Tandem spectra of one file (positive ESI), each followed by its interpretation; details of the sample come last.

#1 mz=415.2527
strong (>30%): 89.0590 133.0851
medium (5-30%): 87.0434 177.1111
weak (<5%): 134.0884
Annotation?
Tentative: Nonaethylene glycol (C18H38O10, [M+H]+), OCCOCCOCCOCCOCCOCCOCCOCCOCCO, or a close isomer. Belongs to Organic oxygen compounds / Organooxygen compounds. It comes off at 3.5 min.
Assigned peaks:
177.1111 = C8H17O4+
133.0851 = C6H13O3+
89.0590 = C4H9O2+
87.0434 = C4H7O2+

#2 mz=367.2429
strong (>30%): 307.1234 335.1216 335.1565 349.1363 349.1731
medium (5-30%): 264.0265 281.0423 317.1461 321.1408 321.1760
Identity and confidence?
No annotation. It comes off at 3.5 min.

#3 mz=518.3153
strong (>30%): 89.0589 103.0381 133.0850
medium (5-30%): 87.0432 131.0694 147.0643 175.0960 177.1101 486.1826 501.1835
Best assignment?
Ion C22H48NO12+, likely [M+NH4]+ of C22H44O12; structure open. Class: Carboxylic acids and derivatives. Estimated probability 0.92. It comes off at 3.7 min.
Assigned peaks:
177.1101 = C8H17O4+
175.0960 = C8H15O4+
147.0643 = C6H11O4+
133.0850 = C6H13O3+
131.0694 = C6H11O3+
103.0381 = C4H7O3+
89.0589 = C4H9O2+
87.0432 = C4H7O2+
Possible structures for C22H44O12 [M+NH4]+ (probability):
CCOC(=O)COCCOCCOCCOCCOCCOCCOCCOCCOCCO (in silico) 0.20
COC(=O)CCOCCOCCOCCOCCOCCOCCOCCOCCOCCO 0.03
not listed 0.77

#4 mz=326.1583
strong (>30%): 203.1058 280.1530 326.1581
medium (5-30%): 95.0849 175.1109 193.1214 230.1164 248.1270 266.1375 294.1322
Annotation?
Level 3: related to the [M+H]+ ion of 3-Pyrrolidineacetic acid, 2-carboxy-4-[(1Z,3E,5R)-5-carboxy-1-methyl-1,3-hexadien-1-yl]-, (2S,3S,4S)-, CC(=CC=CC(C)C(=O)O)C1CNC(C(=O)O)C1CC(=O)O, with +CH2 (+14.0157 Da). Ion C16H24NO6+, neutral C16H23NO6. The link is tentative. It comes off at 3.8 min.
Assigned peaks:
326.1581 = C16H24NO6+ precursor
294.1322 = C15H20NO5+
280.1530 = C15H22NO4+
266.1375 = C14H20NO4+
248.1270 = C14H18NO3+
230.1164 = C14H16NO2+
203.1058 = C13H15O2+
193.1214 = C12H17O2+
175.1109 = C12H15O+
95.0849 = C7H11+

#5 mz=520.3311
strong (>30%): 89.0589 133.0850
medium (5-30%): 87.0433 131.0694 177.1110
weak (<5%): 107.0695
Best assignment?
Putatively undecaethylene glycol (C22H46O12, [M+NH4]+): OCCOCCOCCOCCOCCOCCOCCOCCOCCOCCOCCO Regioisomers cannot be ruled out by MS2. Class: Organic oxygen compounds > Organooxygen compounds. It comes off at 3.8 min.
Assigned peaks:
177.1110 = C8H17O4+ from *CCOCCOCCOCCO
133.0850 = C6H13O3+ from *CCOCCOCCO
131.0694 = C6H11O3+
89.0589 = C4H9O2+ from *CCOCCO
87.0433 = C4H7O2+

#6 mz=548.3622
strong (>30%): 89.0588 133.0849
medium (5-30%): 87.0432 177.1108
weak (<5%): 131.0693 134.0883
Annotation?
Ion C24H54NO12+, likely [M+NH4]+ of C24H50O12; structure open. Class: Organooxygen compounds. Estimated probability 0.95. It comes off at 3.9 min.
Assigned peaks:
177.1108 = C8H17O4+
133.0849 = C6H13O3+
131.0693 = C6H11O3+
89.0588 = C4H9O2+
87.0432 = C4H7O2+
Possible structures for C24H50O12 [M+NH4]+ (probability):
CCOCCOCCOCCOCCOCCOCCOCCOCCOCCOCCOCCO (in silico) 0.13
not listed 0.87

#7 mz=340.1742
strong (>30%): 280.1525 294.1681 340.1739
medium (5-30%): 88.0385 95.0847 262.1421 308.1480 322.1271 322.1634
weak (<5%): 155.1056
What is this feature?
Ion C17H26NO6+, likely [M+H]+ of C17H25NO6; structure open. Class: Carboxylic acids and derivatives. Estimated probability 0.87. It comes off at 3.9 min.
Assigned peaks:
340.1739 = C17H26NO6+ precursor
322.1634 = C17H24NO5+
308.1480 = C16H22NO5+
294.1681 = C16H24NO4+
280.1525 = C15H22NO4+
262.1421 = C15H20NO3+
155.1056 = C9H15O2+
95.0847 = C7H11+
88.0385 = C3H6NO2+

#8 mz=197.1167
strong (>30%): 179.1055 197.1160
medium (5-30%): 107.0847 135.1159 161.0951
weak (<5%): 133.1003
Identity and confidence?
Neutral formula C11H16O3 ([M+H]+); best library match Loliolide, SMILES CC1(C)CC(O)CC2(C)OC(=O)C=C12. (Organoheterocyclic compounds > Benzofurans). It comes off at 4.0 min.
Assigned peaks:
197.1160 = C11H17O3+ precursor
179.1055 = C11H15O2+
161.0951 = C11H13O+
135.1159 = C10H15+
133.1003 = C10H13+
107.0847 = C8H11+

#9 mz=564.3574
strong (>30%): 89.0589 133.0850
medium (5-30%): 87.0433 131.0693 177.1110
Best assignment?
C24H50O13, [M+NH4]+: dodecaethylene glycol or an isomer (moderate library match). C(COCCOCCOCCOCCOCCO)OCCOCCOCCOCCOCCOCCO. Compound class: Organic oxygen compounds / Organooxygen compounds. It comes off at 4.0 min.
Assigned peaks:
177.1110 = C8H17O4+
133.0850 = C6H13O3+
131.0693 = C6H11O3+
89.0589 = C4H9O2+
87.0433 = C4H7O2+

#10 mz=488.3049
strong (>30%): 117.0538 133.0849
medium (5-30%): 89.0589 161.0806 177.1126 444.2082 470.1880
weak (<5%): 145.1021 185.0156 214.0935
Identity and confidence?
Ion C21H46NO11+, likely [M+NH4]+ of C21H42O11; structure open. Class: Carboxylic acids and derivatives. Estimated probability 0.97. It comes off at 4.1 min.
Assigned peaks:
161.0806 = C7H13O4+
133.0849 = C6H13O3+
117.0538 = C5H9O3+
89.0589 = C4H9O2+
Possible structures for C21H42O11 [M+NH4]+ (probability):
CCOCCOCCOCCOCCOCCOCCOCCOCCOCC(=O)OC 0.40
CCOC(=O)CCOCCOCCOCCOCCOCCOCCOCCOCCO 0.25
not listed 0.35

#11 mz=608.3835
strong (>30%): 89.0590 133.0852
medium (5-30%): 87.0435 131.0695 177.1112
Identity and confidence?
Level 3: C26H54O14 | [M+NH4]+ | HO-PEG13-OH or isomer | OCCOCCOCCOCCOCCOCCOCCOCCOCCOCCOCCOCCOCCO. It comes off at 4.2 min.
Assigned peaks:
177.1112 = C8H17O4+
133.0852 = C6H13O3+
89.0590 = C4H9O2+
87.0435 = C4H7O2+

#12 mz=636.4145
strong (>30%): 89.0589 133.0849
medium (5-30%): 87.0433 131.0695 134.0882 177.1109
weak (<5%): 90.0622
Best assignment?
Ion C28H62NO14+, likely [M+NH4]+ of C28H58O14; structure open. Class: Organooxygen compounds. Estimated probability 0.94. It comes off at 4.2 min.
Assigned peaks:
177.1109 = C8H17O4+
133.0849 = C6H13O3+
131.0695 = C6H11O3+
89.0589 = C4H9O2+
87.0433 = C4H7O2+
Possible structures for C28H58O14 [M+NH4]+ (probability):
CCOCCOCCOCCOCCOCCOCCOCCOCCOCCOCCOCCOCCOCCO 0.19
OCCOCCOCCOCCOCCOCCOCCCCOCCOCCOCCOCCOCCOCCO (in silico) 0.13
not listed 0.68

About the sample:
Source given for the study: environmental samples
MS platform: LTQ Orbitrap Elite
Sample: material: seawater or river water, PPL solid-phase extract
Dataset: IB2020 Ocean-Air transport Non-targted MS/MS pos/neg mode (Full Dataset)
